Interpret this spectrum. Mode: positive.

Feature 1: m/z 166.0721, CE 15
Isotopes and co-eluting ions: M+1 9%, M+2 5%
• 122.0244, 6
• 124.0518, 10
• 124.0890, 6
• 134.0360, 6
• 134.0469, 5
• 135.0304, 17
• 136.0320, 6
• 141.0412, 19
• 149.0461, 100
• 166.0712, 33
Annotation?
C6H8N5O+; most likely C6H7N5O as [M+H]+. No structure assigned. Likely class: Imidazopyrimidines. Confidence 0.94. Elutes at 1.1 min.
Peaks: 166.0712 precursor; 149.0461 C6H5N4O+ (NH3 lost); 135.0304 C5H3N4O+ (CH5N lost); 134.0469 C5H4N5+ (CH4O lost); 124.0518 C5H6N3O+ (CH2N2 lost)
Ranked candidates for C6H7N5O [M+H]+: O6-MeG, COc1nc(N)nc2nc[nH]c12 0.24; 7-MeG, Cn1cnc2nc(N)nc(O)c21 0.08; 2,5-diamino-3,7-dihydropyrrolo[2,3-d]pyrimidin-4-one, Nc1nc2[nH]cc(N)c2c(=O)[nH]1 0.05; none of these 0.63

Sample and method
Instrument: Waters SYNAPT G2-S
